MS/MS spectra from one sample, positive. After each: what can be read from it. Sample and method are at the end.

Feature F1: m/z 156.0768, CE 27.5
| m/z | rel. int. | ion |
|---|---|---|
| 110.0716 | 100 | C5H8N3+ histidine immonium |
| 83.0610 | 13 | C4H7N2+ from *Cc1c[nH]cn1 |
| 93.0453 | 9 | C5H5N2+ loss of CH5NO2 |
| 95.0609 | 8 | C5H7N2+ loss of CH3NO2 |
| 156.0768 | 6 | C6H10N3O2+ (precursor) |
-> histidine, C6H9N3O2, [M+H]+, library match (level 2). SMILES NC(Cc1c[nH]cn1)C(=O)O. Compound class: Organic acids and derivatives > Carboxylic acids and derivatives.

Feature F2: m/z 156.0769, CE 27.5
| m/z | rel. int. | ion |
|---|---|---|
| 110.0716 | 100 | C5H8N3+ histidine immonium |
| 83.0610 | 13 | C4H7N2+ from *Cc1c[nH]cn1 |
| 93.0453 | 8 | C5H5N2+ loss of CH5NO2 |
| 95.0609 | 7 | C5H7N2+ loss of CH3NO2 |
| 156.0769 | 6 | C6H10N3O2+ (precursor) |
-> C6H9N3O2, seen as [M+H]+. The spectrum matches histidine, NC(Cc1c[nH]cn1)C(=O)O (MSI level 2). Compound class: Organic acids and derivatives / Carboxylic acids and derivatives.

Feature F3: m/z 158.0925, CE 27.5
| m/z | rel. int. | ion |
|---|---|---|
| 70.0659 | 100 | C4H8N+ loss of C2H4N2O2 |
| 158.0926 | 97 | C6H12N3O2+ (precursor) |
| 112.0873 | 87 | C5H10N3+ loss of CH2O2 |
| 116.0710 | 20 | C5H10NO2+ loss of CH2N2 |
| 141.0661 | 7 | C6H9N2O2+ loss of NH3 |
| 113.0713 | 5 | C5H9N2O+ loss of CH3NO |
| 95.0609 | 4 | C5H7N2+ loss of CH5NO2 |
-> Ion C6H12N3O2+, likely [M+H]+ of C6H11N3O2; structure open. Likely class: Carboxylic acids and derivatives.
Candidates for C6H11N3O2 [M+H]+, with the chance of each: 2-amino-5-(cyanoamino)pentanoic acid, N#CNCCCC(N)C(=O)O: 30%; NC1=NCCCC(C(=O)O)N1: 23%; 2-amino-2-(propyliminomethylimino)acetic acid, CCCN=CN=C(N)C(=O)O: 4%; none of these: 43%

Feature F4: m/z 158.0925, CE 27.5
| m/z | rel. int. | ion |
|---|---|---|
| 70.0660 | 100 | C4H8N+ loss of C2H4N2O2 |
| 158.0926 | 95 | C6H12N3O2+ (precursor) |
| 112.0873 | 80 | C5H10N3+ loss of CH2O2 |
| 116.0710 | 17 | C5H10NO2+ loss of CH2N2 |
| 141.0658 | 6 | C6H9N2O2+ loss of NH3 |
| 113.0714 | 4 | C5H9N2O+ loss of CH3NO |
| 71.0500 | 4 | C4H7O+ loss of C2H5N3O |
-> Ion C6H12N3O2+, likely [M+H]+ of C6H11N3O2; structure open. Likely class: Carboxylic acids and derivatives.
Candidates for C6H11N3O2 [M+H]+, with the chance of each: 2-amino-5-(cyanoamino)pentanoic acid, N#CNCCCC(N)C(=O)O: 30%; NC1=NCCCC(C(=O)O)N1: 23%; 2-amino-2-(propyliminomethylimino)acetic acid, CCCN=CN=C(N)C(=O)O: 4%; none of these: 43%

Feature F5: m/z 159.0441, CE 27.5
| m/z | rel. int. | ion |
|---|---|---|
| 103.0547 | 100 | C8H7+ loss of C2O2 |
| 131.0493 | 73 | C9H7O+ loss of CO |
| 159.0441 | 24 | C10H7O2+ (precursor) |
| 104.0580 | 5 |  |
-> The ion is C10H7O2+.

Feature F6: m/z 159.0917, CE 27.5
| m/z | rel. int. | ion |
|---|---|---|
| 132.0809 | 100 | C9H10N+ loss of HCN |
| 159.0917 | 79 | C10H11N2+ (precursor) |
| 130.0653 | 26 | C9H8N+ loss of CH3N |
| 142.0652 | 24 | C10H8N+ loss of NH3 |
| 115.0546 | 19 | C9H7+ loss of CH4N2 |
| 117.0576 | 18 | C8H7N+• |
| 133.0841 | 5 |  |
-> Ion C10H11N2+, likely [M+H]+ of C10H10N2; structure open.
Candidates for C10H10N2 [M+H]+, with the chance of each: 1,2,3,4-tetrahydropyrrolo[2,3-b]indole, c1ccc2c3c([nH]c2c1)NCC3: 39%; 3-(aziridin-2-yl)-1H-indole, c1ccc2c(C3CN3)c[nH]c2c1: 10%; 2-(1H-indol-3-yl)ethanimine, N=CCc1c[nH]c2ccccc12: 6%; none of these: 45%

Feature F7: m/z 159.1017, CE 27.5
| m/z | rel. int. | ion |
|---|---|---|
| 57.0708 | 100 | C4H9+ |
| 85.0654 | 45 | C5H9O+ loss of C3H6O2 |
| 57.0344 | 42 | C3H5O+ |
| 103.0758 | 26 | C5H11O2+ loss of C3H4O |
| 159.1020 | 22 | C8H15O3+ (precursor) |
| 114.0553 | 8 |  |
| 131.0856 | 6 |  |
| 61.0292 | 6 | C2H5O2+ loss of C6H10O |
| 84.0451 | 6 |  |
| 95.0860 | 5 | C7H11+ loss of CH2O2 + H2O |
| 132.0809 | 5 |  |
| 91.0548 | 4 | C7H7+ loss of CH8O3 |
-> The ion is C8H15O3+.

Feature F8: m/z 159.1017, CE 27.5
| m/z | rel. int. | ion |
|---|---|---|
| 57.0708 | 100 | C4H9+ |
| 85.0654 | 45 | C5H9O+ loss of C3H6O2 |
| 57.0344 | 42 | C3H5O+ |
| 103.0758 | 26 | C5H11O2+ loss of C3H4O |
| 159.1020 | 22 | C8H15O3+ (precursor) |
| 114.0553 | 8 |  |
| 131.0856 | 6 |  |
| 61.0292 | 6 | C2H5O2+ loss of C6H10O |
| 84.0451 | 6 |  |
| 95.0860 | 5 | C7H11+ loss of CH2O2 + H2O |
| 132.0809 | 5 |  |
| 91.0548 | 4 | C7H7+ loss of CH8O3 |
-> The ion is C8H15O3+.
Candidates, with the chance of each: 3-oxopropyl 3-methylbutanoate, CC(C)CC(=O)OCCC=O as [M+H]+: 7%; pentanoic acid 2,3-dihydroxy-propyl ester, CCCCC(=O)OCC(O)CO as [M+H-H2O]+: 4%; 1,3-dihydroxypropan-2-yl 3-methylbutanoate, CC(C)CC(=O)OC(CO)CO as [M+H-H2O]+: 3%; none of these: 86%

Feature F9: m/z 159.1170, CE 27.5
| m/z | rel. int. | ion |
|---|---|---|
| 159.1170 | 100 | C12H15+ (precursor) |
| 131.0858 | 41 | C10H11+ loss of C2H4 |
| 105.0704 | 26 | C8H9+ loss of C4H6 |
| 144.0935 | 24 | C11H12+• |
| 117.0703 | 17 | C9H9+ loss of C3H6 |
| 129.0701 | 12 | C10H9+ loss of C2H6 |
| 91.0549 | 9 | C7H7+ loss of C5H8 |
| 119.0859 | 9 | C9H11+ loss of C3H4 |
| 130.0783 | 8 | C10H10+• |
| 114.0554 | 8 |  |
| 84.0451 | 5 |  |
| 118.9680 | 5 |  |
| 157.1013 | 5 |  |
| 67.0551 | 4 | C5H7+ loss of C7H8 |
| 98.9758 | 4 |  |
| 116.9866 | 4 |  |
| 134.9963 | 3 |  |
| 103.0547 | 3 | C8H7+ loss of C4H8 |
-> The ion is C12H15+.

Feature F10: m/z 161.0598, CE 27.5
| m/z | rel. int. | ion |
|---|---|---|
| 105.0703 | 100 | C8H9+ loss of C2O2 |
| 133.0649 | 45 | C9H9O+ loss of CO |
| 115.0545 | 29 | C9H7+ loss of CH2O2 |
| 103.0547 | 26 | C8H7+ loss of C2H2O2 |
| 118.0416 | 21 | C8H6O+• |
| 79.0549 | 20 | C6H7+ loss of C4H2O2 |
| 161.0598 | 9 | C10H9O2+ (precursor) |
| 91.0549 | 5 | C7H7+ loss of C3H2O2 |
| 55.0187 | 5 | C3H3O+ |
| 143.0603 | 5 |  |
| 90.0470 | 4 |  |
| 131.0492 | 4 | C9H7O+ loss of CH2O |
| 106.0736 | 4 |  |
-> The ion is C10H9O2+.
Candidates for C10H8O2 [M+H]+, with the chance of each: Viburtinal, Cc1cocc2c(C=O)ccc1-2: 9%; 3-methyl-1-benzofuran-7-carbaldehyde, Cc1coc2c(C=O)cccc12: 4%; none of these: 87%

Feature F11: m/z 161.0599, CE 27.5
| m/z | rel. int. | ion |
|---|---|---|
| 105.0703 | 100 | C8H9+ loss of C2O2 |
| 133.0650 | 48 | C9H9O+ loss of CO |
| 115.0546 | 30 | C9H7+ loss of CH2O2 |
| 103.0547 | 25 | C8H7+ loss of C2H2O2 |
| 79.0550 | 21 | C6H7+ loss of C4H2O2 |
| 118.0416 | 21 | C8H6O+• |
| 161.0597 | 11 | C10H9O2+ (precursor) |
| 131.0492 | 6 | C9H7O+ loss of CH2O |
| 143.0604 | 5 |  |
| 91.0548 | 5 | C7H7+ loss of C3H2O2 |
| 55.0188 | 5 | C3H3O+ |
| 106.0737 | 5 |  |
-> The ion is C10H9O2+.
Candidates for C10H8O2 [M+H]+, with the chance of each: Viburtinal, Cc1cocc2c(C=O)ccc1-2: 9%; 3-methyl-1-benzofuran-7-carbaldehyde, Cc1coc2c(C=O)cccc12: 4%; none of these: 87%

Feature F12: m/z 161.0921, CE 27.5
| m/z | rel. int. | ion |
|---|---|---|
| 70.0660 | 100 | C4H8N+ loss of C2H5NO3 |
| 103.0395 | 70 | C4H7O3+ loss of C2H6N2 |
| 60.0817 | 61 | C3H10N+ |
| 90.0555 | 50 | C3H8NO2+ loss of C3H5NO |
| 85.0291 | 35 | C4H5O2+ loss of C2H8N2O |
| 119.0193 | 28 |  |
| 102.0918 | 28 | C5H12NO+ loss of CHNO2 |
| 84.0816 | 20 | C5H10N+ loss of CH3NO3 |
| 84.0449 | 19 | C4H6NO+ loss of C2H7NO2 |
| 94.9302 | 14 |  |
| 85.0654 | 14 | C5H9O+ loss of CH4N2O2 |
| 112.0872 | 14 |  |
| 55.0551 | 9 | C4H7+ |
| 101.0089 | 9 |  |
| 144.0657 | 8 | C6H10NO3+ loss of NH3 |
| 57.0344 | 8 | C3H5O+ |
| 69.9280 | 8 |  |
| 102.0639 | 7 |  |
-> The ion is C6H13N2O3+.

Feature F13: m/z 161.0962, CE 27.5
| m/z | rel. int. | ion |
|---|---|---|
| 161.0962 | 100 | C11H13O+ (precursor) |
| 105.0703 | 27 | C8H9+ loss of C3H4O |
| 143.0856 | 21 | C11H11+ loss of H2O |
| 128.0623 | 20 | C10H8+• |
| 133.1013 | 12 | C10H13+ loss of CO |
| 146.0728 | 9 | C10H10O+• |
| 91.0548 | 7 | C7H7+ loss of C4H6O |
| 145.0649 | 7 | C10H9O+ loss of CH4 |
| 159.0805 | 5 |  |
| 119.0859 | 5 | C9H11+ loss of C2H2O |
| 79.0549 | 4 | C6H7+ loss of C5H6O |
| 133.0652 | 4 | C9H9O+ loss of C2H4 |
| 121.0651 | 4 | C8H9O+ loss of C3H4 |
| 103.0546 | 3 | C8H7+ loss of C3H6O |
| 115.0544 | 3 | C9H7+ loss of C2H6O |
| 131.0493 | 2 | C9H7O+ loss of C2H6 |
| 93.0705 | 2 | C7H9+ loss of C4H4O |
| 131.0857 | 2 | C10H11+ loss of CH2O |
-> The ion is C11H13O+.

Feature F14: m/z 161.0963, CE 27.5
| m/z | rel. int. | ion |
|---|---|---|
| 161.0963 | 100 | C11H13O+ (precursor) |
| 105.0704 | 41 | C8H9+ loss of C3H4O |
| 146.0728 | 32 | C10H10O+• |
| 133.1013 | 25 | C10H13+ loss of CO |
| 121.0652 | 17 | C8H9O+ loss of C3H4 |
| 128.0624 | 4 | C10H8+• |
| 145.0648 | 4 | C10H9O+ loss of CH4 |
| 131.0496 | 4 | C9H7O+ loss of C2H6 |
| 91.0549 | 4 | C7H7+ loss of C4H6O |
| 93.0705 | 3 | C7H9+ loss of C4H4O |
| 119.0861 | 3 | C9H11+ loss of C2H2O |
| 143.0859 | 3 | C11H11+ loss of H2O |
| 133.0652 | 3 | C9H9O+ loss of C2H4 |
| 107.0497 | 3 | C7H7O+ loss of C4H6 |
| 131.0857 | 2 | C10H11+ loss of CH2O |
| 117.0701 | 2 | C9H9+ loss of C2H4O |
-> The ion is C11H13O+.
Candidates, with the chance of each: 2,8-dimethyl-3,4-dihydro-2H-chromen-4-ol, Cc1cccc2c1OC(C)CC2O as [M+H-H2O]+: 4%; 2,6-dimethyl-2H-chromene, Cc1ccc2c(c1)C=CC(C)O2 as [M+H]+: 3%; 2,7-dimethyl-2H-chromene, Cc1ccc2c(c1)OC(C)C=C2 as [M+H]+: 3%; Cc1ccc2c(c1)C(O)C(C)CO2 as [M+H-H2O]+ (in silico): 3%; none of these: 87%

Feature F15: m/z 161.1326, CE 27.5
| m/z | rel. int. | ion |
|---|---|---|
| 119.0858 | 100 | C9H11+ loss of C3H6 |
| 161.1327 | 26 | C12H17+ (precursor) |
| 133.1013 | 22 | C10H13+ loss of C2H4 |
| 105.0704 | 19 | C8H9+ loss of C4H8 |
| 91.0549 | 10 | C7H7+ loss of C5H10 |
| 55.0551 | 7 | C4H7+ |
| 120.0890 | 4 |  |
| 121.1016 | 4 | C9H13+ loss of C3H4 |
-> The ion is C12H17+.

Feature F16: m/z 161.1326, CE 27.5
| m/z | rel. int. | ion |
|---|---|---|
| 119.0859 | 100 | C9H11+ loss of C3H6 |
| 105.0704 | 25 | C8H9+ loss of C4H8 |
| 161.1327 | 17 | C12H17+ (precursor) |
| 133.1014 | 13 | C10H13+ loss of C2H4 |
| 91.0548 | 7 | C7H7+ loss of C5H10 |
-> The ion is C12H17+.

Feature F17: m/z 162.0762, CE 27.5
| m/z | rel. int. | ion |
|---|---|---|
| 70.0660 | 100 | C4H8N+ loss of C2H4O4 |
| 74.0608 | 12 | C3H8NO+ loss of C3H4O3 |
| 85.0655 | 10 | C5H9O+ loss of CH3NO3 |
| 112.0873 | 9 |  |
| 120.0659 | 7 | C4H10NO3+ loss of C2H2O |
| 102.0555 | 6 | C4H8NO2+ loss of C2H4O2 |
| 58.0660 | 5 | C3H8N+ |
-> Ion C6H12NO4+, likely [M+H]+ of C6H11NO4; structure open. Likely class: Carboxylic acids and derivatives.

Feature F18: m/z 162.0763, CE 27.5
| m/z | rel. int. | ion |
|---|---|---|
| 70.0659 | 100 | C4H8N+ loss of C2H4O4 |
| 74.0608 | 15 | C3H8NO+ loss of C3H4O3 |
| 120.0659 | 9 | C4H10NO3+ loss of C2H2O |
| 85.0655 | 9 | C5H9O+ loss of CH3NO3 |
| 112.0874 | 8 |  |
| 102.0555 | 7 | C4H8NO2+ loss of C2H4O2 |
| 58.0660 | 6 | C3H8N+ |
-> Ion C6H12NO4+, likely [M+H]+ of C6H11NO4; structure open. Likely class: Carboxylic acids and derivatives.

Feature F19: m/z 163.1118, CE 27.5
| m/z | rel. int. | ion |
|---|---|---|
| 163.1117 | 100 | C11H15O+ (precursor) |
| 107.0860 | 41 | C8H11+ loss of C3H4O |
| 135.0443 | 34 |  |
| 93.0705 | 34 | C7H9+ loss of C4H6O |
| 145.1013 | 32 | C11H13+ loss of H2O |
| 121.1014 | 30 | C9H13+ loss of C2H2O |
| 79.0549 | 22 | C6H7+ loss of C5H8O |
| 105.0704 | 22 | C8H9+ loss of C3H6O |
| 91.0549 | 19 | C7H7+ loss of C4H8O |
| 89.0391 | 18 | C7H5+ loss of C4H10O |
| 135.1169 | 15 | C10H15+ loss of CO |
| 117.0338 | 15 |  |
| 132.0810 | 14 |  |
| 103.0547 | 14 | C8H7+ loss of C3H8O |
| 95.0497 | 14 | C6H7O+ loss of C5H8 |
| 130.0655 | 12 |  |
| 119.0859 | 12 | C9H11+ loss of C2H4O |
| 131.0494 | 12 |  |
-> The ion is C11H15O+.

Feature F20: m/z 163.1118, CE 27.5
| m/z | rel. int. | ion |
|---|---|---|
| 121.0651 | 100 | C8H9O+ loss of C3H6 |
| 163.1118 | 61 | C11H15O+ (precursor) |
| 69.0343 | 39 | C4H5O+ loss of C7H10 |
| 55.0551 | 22 | C4H7+ |
| 91.0549 | 20 | C7H7+ loss of C4H8O |
| 105.0703 | 19 | C8H9+ loss of C3H6O |
| 123.0808 | 16 | C8H11O+ loss of C3H4 |
| 135.0806 | 14 | C9H11O+ loss of C2H4 |
| 93.0705 | 14 | C7H9+ loss of C4H6O |
| 107.0860 | 14 | C8H11+ loss of C3H4O |
| 79.0549 | 11 | C6H7+ loss of C5H8O |
| 107.0496 | 9 | C7H7O+ loss of C4H8 |
| 119.0860 | 9 | C9H11+ loss of C2H4O |
| 109.0652 | 8 | C7H9O+ loss of C4H6 |
| 95.0497 | 8 | C6H7O+ loss of C5H8 |
| 53.0395 | 7 | C4H5+ |
| 132.0809 | 7 |  |
| 145.1013 | 7 | C11H13+ loss of H2O |
-> The ion is C11H15O+.

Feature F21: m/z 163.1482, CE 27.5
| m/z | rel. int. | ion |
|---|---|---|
| 107.0859 | 100 | C8H11+ loss of C4H8 |
| 121.1014 | 89 | C9H13+ loss of C3H6 |
| 135.1169 | 46 | C10H15+ loss of C2H4 |
| 69.0707 | 32 | C5H9+ loss of C7H10 |
| 93.0704 | 31 | C7H9+ loss of C5H10 |
| 163.1482 | 31 | C12H19+ (precursor) |
| 105.0703 | 21 | C8H9+ loss of C4H10 |
| 79.0550 | 21 | C6H7+ loss of C6H12 |
| 91.0548 | 17 | C7H7+ loss of C5H12 |
| 135.0441 | 15 |  |
| 83.0862 | 13 | C6H11+ loss of C6H8 |
| 119.0857 | 11 | C9H11+ loss of C3H8 |
| 81.0706 | 10 | C6H9+ loss of C6H10 |
| 132.0808 | 10 |  |
| 95.0862 | 10 | C7H11+ loss of C5H8 |
| 130.0651 | 9 |  |
| 55.0551 | 8 | C4H7+ |
| 89.0392 | 8 |  |
-> The ion is C12H19+.

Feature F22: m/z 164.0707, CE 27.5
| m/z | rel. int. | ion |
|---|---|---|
| 121.0651 | 100 | C8H9O+ loss of HNCO |
| 164.0707 | 96 | C9H10NO2+ (precursor) |
| 146.0602 | 15 | C9H8NO+ loss of H2O |
| 93.0705 | 14 | C7H9+ loss of C2HNO2 |
| 119.0193 | 12 |  |
| 91.0548 | 11 | C7H7+ loss of C2H3NO2 |
| 103.0548 | 10 | C8H7+ loss of CH3NO2 |
| 119.0495 | 9 | C8H7O+ loss of CH3NO |
| 142.0351 | 7 |  |
| 137.0297 | 5 |  |
| 147.0442 | 4 | C9H7O2+ loss of NH3 |
-> Ion C9H10NO2+, likely [M+H]+ of C9H9NO2; structure open.
Candidates for C9H9NO2 [M+H]+, with the chance of each: 7-hydroxy-3,4-dihydro-2H-isoquinolin-1-one, O=C1NCCc2ccc(O)cc21: 6%; 5-hydroxy-3,4-dihydro-2H-isoquinolin-1-one, O=C1NCCc2c(O)cccc21: 4%; none of these: 90%

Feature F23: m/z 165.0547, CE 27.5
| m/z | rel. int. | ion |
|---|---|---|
| 147.0441 | 100 | C9H7O2+ loss of H2O |
| 119.0495 | 61 | C8H7O+ loss of CH2O2 |
| 91.0548 | 34 | C7H7+ loss of C2H2O3 |
| 148.0474 | 5 |  |
| 119.0194 | 5 |  |
| 123.0444 | 4 | C7H7O2+ loss of C2H2O |
-> [M+H]+, C9H8O3, O=C(O)C=Cc1ccc(O)cc1, p-coumaric acid [level 2] The isomer 3-hydroxycinnamic acid (O=C(O)C=Cc1cccc(O)c1) fits about as well. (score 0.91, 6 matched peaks).

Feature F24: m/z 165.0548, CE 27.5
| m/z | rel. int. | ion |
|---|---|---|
| 147.0441 | 100 | C9H7O2+ loss of H2O |
| 119.0495 | 59 | C8H7O+ loss of CH2O2 |
| 91.0548 | 31 | C7H7+ loss of C2H2O3 |
| 120.0811 | 21 |  |
| 119.0195 | 5 |  |
| 123.0444 | 4 | C7H7O2+ loss of C2H2O |
| 148.0475 | 4 |  |
-> p-coumaric acid, C9H8O3, [M+H]+, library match (level 2). SMILES O=C(O)C=Cc1ccc(O)cc1 Ambiguous: 3-hydroxycinnamic acid (O=C(O)C=Cc1cccc(O)c1) fits too. Compound class: Phenylpropanoids and polyketides / Cinnamic acids and derivatives. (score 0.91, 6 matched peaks).

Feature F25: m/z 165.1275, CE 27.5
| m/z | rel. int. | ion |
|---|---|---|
| 95.0497 | 100 | C6H7O+ loss of C5H10 |
| 165.1276 | 48 | C11H17O+ (precursor) |
| 119.0192 | 37 |  |
| 142.0350 | 22 |  |
| 109.0652 | 19 | C7H9O+ loss of C4H8 |
| 137.0297 | 13 |  |
| 101.0088 | 11 |  |
| 107.0861 | 9 | C8H11+ loss of C3H6O |
| 160.0455 | 8 |  |
| 147.1170 | 7 | C11H15+ loss of H2O |
| 81.0706 | 6 | C6H9+ loss of C5H8O |
| 123.0443 | 5 |  |
| 55.0552 | 4 | C4H7+ |
| 119.0860 | 4 | C9H11+ loss of C2H6O |
-> The ion is C11H17O+.

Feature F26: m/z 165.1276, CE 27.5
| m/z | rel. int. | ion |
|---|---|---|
| 165.1275 | 100 | C11H17O+ (precursor) |
| 95.0497 | 64 | C6H7O+ loss of C5H10 |
| 119.0858 | 55 | C9H11+ loss of C2H6O |
| 123.0807 | 52 | C8H11O+ loss of C3H6 |
| 107.0860 | 50 | C8H11+ loss of C3H6O |
| 81.0706 | 43 | C6H9+ loss of C5H8O |
| 67.0551 | 42 | C5H7+ loss of C6H10O |
| 95.0861 | 40 | C7H11+ loss of C4H6O |
| 109.0652 | 37 | C7H9O+ loss of C4H8 |
| 91.0548 | 36 | C7H7+ loss of C4H10O |
| 123.1171 | 29 | C9H15+ loss of C2H2O |
| 147.0804 | 28 |  |
| 105.0703 | 27 | C8H9+ loss of C3H8O |
| 79.0549 | 21 | C6H7+ loss of C5H10O |
| 120.0811 | 18 |  |
| 93.0704 | 15 | C7H9+ loss of C4H8O |
| 119.0192 | 14 |  |
| 121.1015 | 12 | C9H13+ loss of C2H4O |
-> Level 4: C11H17O+.

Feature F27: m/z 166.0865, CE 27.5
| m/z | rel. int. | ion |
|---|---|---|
| 120.0811 | 100 | C8H10N+ loss of CH2O2 |
| 103.0547 | 12 | C8H7+ loss of CH5NO2 |
| 121.0846 | 4 |  |
-> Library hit: Phenylalanine; C9H11NO2; [M+H]+; NC(Cc1ccccc1)C(=O)O. (Carboxylic acids and derivatives).

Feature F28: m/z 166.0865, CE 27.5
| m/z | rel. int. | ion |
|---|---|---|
| 120.0811 | 100 | C8H10N+ loss of CH2O2 |
| 103.0547 | 11 | C8H7+ loss of CH5NO2 |
| 121.0845 | 4 |  |
| 93.0705 | 4 | C7H9+ loss of C2H3NO2 |
-> Phenylalanine, C9H11NO2, [M+H]+, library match (level 2). SMILES NC(Cc1ccccc1)C(=O)O. Belongs to Organic acids and derivatives > Carboxylic acids and derivatives.

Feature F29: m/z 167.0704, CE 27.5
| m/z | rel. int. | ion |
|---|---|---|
| 121.0651 | 100 | C8H9O+ loss of CH2O2 |
| 149.0598 | 28 | C9H9O2+ loss of H2O |
| 109.0652 | 8 | C7H9O+ loss of C2H2O2 |
| 93.0705 | 8 | C7H9+ loss of C2H2O3 |
| 167.0703 | 6 | C9H11O3+ (precursor) |
| 121.1013 | 6 |  |
| 91.0548 | 5 | C7H7+ loss of C2H4O3 |
| 107.0859 | 4 |  |
| 122.0684 | 4 |  |
-> Ion C9H11O3+, likely [M+H]+ of C9H10O3; structure open.
Candidates for C9H10O3 [M+H]+, with the chance of each: 3-(3-Hydroxyphenyl)propionic acid, O=C(O)CCc1cccc(O)c1: 36%; 3-(2-hydroxyphenyl)propanoate, O=C(O)CCc1ccccc1O: 18%; 3-Methoxyphenylacetic acid, COc1cccc(CC(=O)O)c1: 9%; COc1cccc(O)c1C(C)=O: 4%; 3-phenyllactic acid, O=C(O)C(O)Cc1ccccc1: 3%; none of these: 30%

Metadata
Source given for the study: Persicaria chinensis
Instrument: Q Exactive
Title: Reference metabolome of Persicaria chinensis, several tissues, redundant spectra removed
